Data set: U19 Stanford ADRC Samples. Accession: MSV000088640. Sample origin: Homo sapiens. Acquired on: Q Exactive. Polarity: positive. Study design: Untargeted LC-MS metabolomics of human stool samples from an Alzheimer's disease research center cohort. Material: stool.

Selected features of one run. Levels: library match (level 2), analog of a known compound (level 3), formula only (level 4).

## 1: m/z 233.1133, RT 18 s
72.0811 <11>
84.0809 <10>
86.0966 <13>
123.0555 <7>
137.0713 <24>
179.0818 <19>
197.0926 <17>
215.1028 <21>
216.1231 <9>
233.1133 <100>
Likely formula C9H16N2O5 ([M+H]+, ion C9H17N2O5+).
Peak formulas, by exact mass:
  72.0811: C4H10N+
  84.0809: C5H10N+
  86.0966: C5H12N+
  123.0555: C6H7N2O+
  137.0713: C7H9N2O+ (loss of C2H8O4)
  179.0818: C9H11N2O2+ (loss of 3 H2O)
  197.0926: C9H13N2O3+ (loss of 2 H2O)
  215.1028: C9H15N2O4+ (loss of H2O)
  233.1133: C9H17N2O5+ precursor

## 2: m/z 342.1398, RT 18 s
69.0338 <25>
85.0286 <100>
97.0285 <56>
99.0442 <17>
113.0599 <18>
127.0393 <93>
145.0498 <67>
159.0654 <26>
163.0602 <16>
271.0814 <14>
Likely formula C12H20O10 ([M+NH4]+, ion C12H24NO10+).
Peak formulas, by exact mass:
  69.0338: C4H5O+
  85.0286: C4H5O2+
  97.0285: C5H5O2+
  99.0442: C5H7O2+
  113.0599: C6H9O2+
  127.0393: C6H7O3+
  145.0498: C6H9O4+
  159.0654: C7H11O4+
  163.0602: C6H11O5+
  271.0814: C12H15O7+ (loss of H9NO3)
Possible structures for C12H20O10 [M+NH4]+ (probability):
  bis-fructose 2',1:2,1'-dianhydride, OCC1OC2(COC3(CO2)OC(CO)C(O)C3O)C(O)C1O: 11%
  OCC1OC(O)C(O)C(O)C1OC1OC2COC(C2O)C1O: 10%
  OCC1OC2OCC3(OCC(O)C(O)C3O)OC2C(O)C1O: 10%
  OCC1OC2OC3C(OC(CO)C(O)C3O)OC2C(O)C1O: 10%
  OCC1OC2OCC3(OC(CO)C(O)C3O)OC2C(O)C1O: 9%
  none of these: 50%

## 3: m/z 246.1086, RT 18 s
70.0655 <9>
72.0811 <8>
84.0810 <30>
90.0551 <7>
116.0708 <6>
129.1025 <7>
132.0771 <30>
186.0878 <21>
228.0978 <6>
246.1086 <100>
Ion formula C9H16N3O5+; adduct and structure open.
Peak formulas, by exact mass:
  70.0655: C4H8N+
  72.0811: C4H10N+
  84.0810: C5H10N+
  90.0551: C3H8NO2+
  116.0708: C5H10NO2+
  129.1025: C6H13N2O+
  132.0771: C4H10N3O2+
  186.0878: C7H12N3O3+ (loss of C2H4O2)
  228.0978: C9H14N3O4+ (loss of H2O)
  246.1086: C9H16N3O5+ precursor

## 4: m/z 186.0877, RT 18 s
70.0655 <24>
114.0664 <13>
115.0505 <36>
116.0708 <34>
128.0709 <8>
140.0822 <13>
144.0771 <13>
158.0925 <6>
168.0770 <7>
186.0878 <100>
Ion formula probably C7H12N3O3+.
Peak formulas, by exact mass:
  70.0655: C4H8N+
  114.0664: C4H8N3O+ (loss of C3H4O2)
  115.0505: C4H7N2O2+ (loss of C3H5NO)
  116.0708: C5H10NO2+ (loss of C2H2N2O)
  128.0709: C6H10NO2+ (loss of CH2N2O)
  140.0822: C6H10N3O+ (loss of CH2O2)
  144.0771: C5H10N3O2+ (loss of C2H2O)
  158.0925: C6H12N3O2+ (loss of CO)
  168.0770: C7H10N3O2+ (loss of H2O)
  186.0878: C7H12N3O3+ precursor

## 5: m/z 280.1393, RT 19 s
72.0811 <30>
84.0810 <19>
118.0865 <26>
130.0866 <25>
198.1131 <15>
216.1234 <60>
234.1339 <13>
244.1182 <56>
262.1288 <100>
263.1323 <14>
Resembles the [M+H]+ spectrum of a known compound (CC(C)(C)C(N)C(=O)OCC(=O)C(O)C(O)C(O)CO, m/z 294.1547); the precursor differs by -CH2. Ion C11H22NO7+, neutral C11H21NO7. The scaffold is a hypothesis.
Peak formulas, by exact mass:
  72.0811: C4H10N+
  84.0810: C5H10N+
  118.0865: C5H12NO2+
  130.0866: C6H12NO2+
  198.1131: C10H16NO3+ (loss of CH6O4)
  216.1234: C10H18NO4+ (loss of CH2O2 + H2O)
  234.1339: C10H20NO5+ (loss of CH2O2)
  244.1182: C11H18NO5+ (loss of 2 H2O)
  262.1288: C11H20NO6+ (loss of H2O)

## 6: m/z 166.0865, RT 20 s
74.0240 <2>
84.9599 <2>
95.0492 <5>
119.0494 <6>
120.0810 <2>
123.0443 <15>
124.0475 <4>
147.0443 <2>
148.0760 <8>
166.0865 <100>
Ion formula C9H12NO2+; adduct and structure open. May be an in-source fragment.
Peak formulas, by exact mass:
  74.0240: C2H4NO2+ (loss of C7H8)
  95.0492: C6H7O+ (loss of C3H5NO)
  119.0494: C8H7O+ (loss of CH5NO)
  120.0810: C8H10N+ (loss of CH2O2)
  123.0443: C7H7O2+ (loss of C2H5N)
  148.0760: C9H10NO+ (loss of H2O)
  166.0865: C9H12NO2+ precursor

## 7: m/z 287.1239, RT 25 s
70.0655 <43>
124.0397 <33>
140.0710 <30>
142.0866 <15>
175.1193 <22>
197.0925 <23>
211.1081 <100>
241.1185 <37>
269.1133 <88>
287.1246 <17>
Likely formula C12H18N2O6 ([M+H]+, ion C12H19N2O6+).
Peak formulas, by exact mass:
  70.0655: C4H8N+
  124.0397: C6H6NO2+
  140.0710: C7H10NO2+
  142.0866: C7H12NO2+
  197.0925: C9H13N2O3+ (loss of C3H6O3)
  211.1081: C10H15N2O3+ (loss of C2H4O3)
  241.1185: C11H17N2O4+ (loss of CH2O2)
  269.1133: C12H17N2O5+ (loss of H2O)
  287.1246: C12H19N2O6+ precursor

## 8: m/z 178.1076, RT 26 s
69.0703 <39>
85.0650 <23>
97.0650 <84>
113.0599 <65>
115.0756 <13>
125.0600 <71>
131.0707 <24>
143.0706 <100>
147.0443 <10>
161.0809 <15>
Ion formula C7H16NO4+; adduct and structure open.
Peak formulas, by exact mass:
  69.0703: C5H9+
  85.0650: C5H9O+ (loss of C2H7NO3)
  97.0650: C6H9O+ (loss of CH7NO3)
  113.0599: C6H9O2+ (loss of CH7NO2)
  115.0756: C6H11O2+ (loss of CH5NO2)
  125.0600: C7H9O2+ (loss of 2 H2O + NH3)
  131.0707: C6H11O3+ (loss of CH5NO)
  143.0706: C7H11O3+ (loss of H2O + NH3)
  161.0809: C7H13O4+ (loss of NH3)

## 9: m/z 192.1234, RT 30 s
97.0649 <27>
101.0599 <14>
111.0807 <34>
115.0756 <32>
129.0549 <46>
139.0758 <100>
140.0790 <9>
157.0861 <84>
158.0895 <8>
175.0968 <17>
Ion formula C8H18NO4+; adduct and structure open.
Peak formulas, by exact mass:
  97.0649: C6H9O+ (loss of C2H9NO3)
  101.0599: C5H9O2+ (loss of C3H9NO2)
  111.0807: C7H11O+ (loss of CH7NO3)
  115.0756: C6H11O2+ (loss of C2H7NO2)
  129.0549: C6H9O3+ (loss of C2H9NO)
  139.0758: C8H11O2+ (loss of 2 H2O + NH3)
  157.0861: C8H13O3+ (loss of H2O + NH3)
  175.0968: C8H15O4+ (loss of NH3)

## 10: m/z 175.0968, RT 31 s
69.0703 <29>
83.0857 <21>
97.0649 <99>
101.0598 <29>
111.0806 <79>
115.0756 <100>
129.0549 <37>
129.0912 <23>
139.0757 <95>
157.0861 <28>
Ion formula C8H15O4+; adduct and structure open. Possibly an in-source product of 9.
Peak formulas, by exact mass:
  69.0703: C5H9+
  83.0857: C6H11+ (loss of C2H4O4)
  97.0649: C6H9O+ (loss of C2H6O3)
  101.0598: C5H9O2+ (loss of C3H6O2)
  111.0806: C7H11O+ (loss of CH2O2 + H2O)
  115.0756: C6H11O2+ (loss of C2H4O2)
  129.0549: C6H9O3+ (loss of C2H6O)
  129.0912: C7H13O2+ (loss of CH2O2)
  139.0757: C8H11O2+ (loss of 2 H2O)
  157.0861: C8H13O3+ (loss of H2O)

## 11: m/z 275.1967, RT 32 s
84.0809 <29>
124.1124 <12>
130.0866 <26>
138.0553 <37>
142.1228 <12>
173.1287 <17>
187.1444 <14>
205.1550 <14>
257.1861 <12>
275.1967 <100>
Likely formula C13H26N2O4 ([M+H]+, ion C13H27N2O4+). Likely class: Carboxylic acids and derivatives.
Peak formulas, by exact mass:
  84.0809: C5H10N+
  124.1124: C8H14N+
  130.0866: C6H12NO2+
  138.0553: C7H8NO2+
  142.1228: C8H16NO+
  173.1287: C8H17N2O2+
  187.1444: C9H19N2O2+ (loss of C4H8O2)
  205.1550: C9H21N2O3+ (loss of C4H6O)
  257.1861: C13H25N2O3+ (loss of H2O)
  275.1967: C13H27N2O4+ precursor

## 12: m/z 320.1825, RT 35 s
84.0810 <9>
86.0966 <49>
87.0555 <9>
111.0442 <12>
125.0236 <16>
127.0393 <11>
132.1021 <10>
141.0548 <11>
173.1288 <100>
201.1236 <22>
Likely formula C13H25N3O6 ([M+H]+, ion C13H26N3O6+).
Peak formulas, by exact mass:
  84.0810: C5H10N+
  86.0966: C5H12N+
  87.0555: C3H7N2O+
  111.0442: C6H7O2+
  125.0236: C6H5O3+
  127.0393: C6H7O3+
  132.1021: C6H14NO2+
  141.0548: C7H9O3+
  173.1288: C8H17N2O2+
  201.1236: C9H17N2O3+
Possible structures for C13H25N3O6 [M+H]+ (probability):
  Ser-Leu-Thr, CC(C)CC(NC(=O)C(N)CO)C(=O)NC(C(=O)O)C(C)O: 30%
  Ser-Ile-Thr, CCC(C)C(NC(=O)C(N)CO)C(=O)NC(C(=O)O)C(C)O: 12%
  none of these: 58%

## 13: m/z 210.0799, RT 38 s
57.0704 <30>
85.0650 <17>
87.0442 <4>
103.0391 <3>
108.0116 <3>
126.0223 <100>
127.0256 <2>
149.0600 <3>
Likely formula C7H15NO4S ([M+H]+, ion C7H16NO4S+). Likely class: Fatty Acyls.
Peak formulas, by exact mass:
  57.0704: C4H9+
  85.0650: C5H9O+
  126.0223: C2H8NO3S+ (loss of C5H8O)

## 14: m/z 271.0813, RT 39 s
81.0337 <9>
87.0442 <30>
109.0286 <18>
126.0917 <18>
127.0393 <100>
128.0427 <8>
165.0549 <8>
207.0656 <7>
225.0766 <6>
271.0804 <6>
Ion formula C12H15O7+; adduct and structure open.
Peak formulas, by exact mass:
  81.0337: C5H5O+
  87.0442: C4H7O2+
  109.0286: C6H5O2+
  127.0393: C6H7O3+
  165.0549: C9H9O3+
  207.0656: C11H11O4+ (loss of CH2O2 + H2O)
  225.0766: C11H13O5+ (loss of CH2O2)
  271.0804: C12H15O7+ precursor

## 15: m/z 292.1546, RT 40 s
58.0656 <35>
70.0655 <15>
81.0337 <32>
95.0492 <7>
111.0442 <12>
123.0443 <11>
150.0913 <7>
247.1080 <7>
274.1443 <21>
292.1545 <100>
Ion formula probably C16H22NO4+.
Peak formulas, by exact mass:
  58.0656: C3H8N+
  70.0655: C4H8N+
  81.0337: C5H5O+
  95.0492: C6H7O+
  111.0442: C6H7O2+
  123.0443: C7H7O2+
  150.0913: C9H12NO+
  274.1443: C16H20NO3+ (loss of H2O)
  292.1545: C16H22NO4+ precursor

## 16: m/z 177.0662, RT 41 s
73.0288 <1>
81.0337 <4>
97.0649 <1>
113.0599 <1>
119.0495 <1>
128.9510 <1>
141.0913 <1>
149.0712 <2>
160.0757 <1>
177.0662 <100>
Likely formula C9H8N2O2 ([M+H]+, ion C9H9N2O2+).
Peak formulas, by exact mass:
  73.0288: C3H5O2+
  81.0337: C5H5O+ (loss of C4H4N2O)
  119.0495: C8H7O+ (loss of CH2N2O)
  149.0712: C8H9N2O+ (loss of CO)
  177.0662: C9H9N2O2+ precursor
Possible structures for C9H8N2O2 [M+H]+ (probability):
  Pemoline, NC1=NC(=O)C(c2ccccc2)O1: 32%
  none of these: 68%

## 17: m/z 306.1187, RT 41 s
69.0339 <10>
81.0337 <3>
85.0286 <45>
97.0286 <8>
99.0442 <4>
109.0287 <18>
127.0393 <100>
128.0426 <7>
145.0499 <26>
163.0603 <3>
Ion formula C12H20NO8+; adduct and structure open. Likely class: Organooxygen compounds.
Peak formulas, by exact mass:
  69.0339: C4H5O+
  85.0286: C4H5O2+
  97.0286: C5H5O2+
  109.0287: C6H5O2+
  127.0393: C6H7O3+
  145.0499: C6H9O4+

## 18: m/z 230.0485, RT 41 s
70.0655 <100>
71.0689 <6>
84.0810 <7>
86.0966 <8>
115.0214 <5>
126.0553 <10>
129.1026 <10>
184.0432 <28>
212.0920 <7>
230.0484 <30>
Likely formula C9H11NO4S ([M+H]+, ion C9H12NO4S+).
Peak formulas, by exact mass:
  70.0655: C4H8N+
  84.0810: C5H10N+
  115.0214: C5H7OS+
  126.0553: C6H8NO2+
  184.0432: C8H10NO2S+ (loss of CH2O2)
  230.0484: C9H12NO4S+ precursor
Possible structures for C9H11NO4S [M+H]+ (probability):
  CC1=C(C)C(=O)N(C(CS)C(=O)O)C1=O (in silico): 7%
  CC1=C(O)C(=O)C2(C)SCC(C(=O)O)N12: 5%
  none of these: 88%

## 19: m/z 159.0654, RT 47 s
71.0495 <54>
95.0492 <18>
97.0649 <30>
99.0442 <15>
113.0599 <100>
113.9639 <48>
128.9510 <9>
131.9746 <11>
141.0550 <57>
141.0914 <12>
Likely formula C7H10O4 ([M+H]+, ion C7H11O4+).
Peak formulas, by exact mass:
  71.0495: C4H7O+ (loss of C3H4O3)
  95.0492: C6H7O+ (loss of CH2O2 + H2O)
  97.0649: C6H9O+ (loss of CH2O3)
  99.0442: C5H7O2+ (loss of C2H4O2)
  113.0599: C6H9O2+ (loss of CH2O2)
  141.0550: C7H9O3+ (loss of H2O)

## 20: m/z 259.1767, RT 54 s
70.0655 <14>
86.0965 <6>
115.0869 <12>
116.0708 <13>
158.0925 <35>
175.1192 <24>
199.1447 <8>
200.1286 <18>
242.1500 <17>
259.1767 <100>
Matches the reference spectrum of Arg-C5:0. Formula C11H22N4O3, ion [M+H]+, structure C(CCCNC(=N)N)(NC(=O)CCCC)C(=O)O.
Peak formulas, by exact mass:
  70.0655: C4H8N+
  86.0965: C5H12N+
  115.0869: C5H11N2O+
  116.0708: C5H10NO2+
  158.0925: C6H12N3O2+
  175.1192: C6H15N4O2+ (loss of C5H8O)
  199.1447: C10H19N2O2+ (loss of CH4N2O)
  200.1286: C10H18NO3+ (loss of CH5N3)
  242.1500: C11H20N3O3+ (loss of NH3)
  259.1767: C11H23N4O3+ precursor
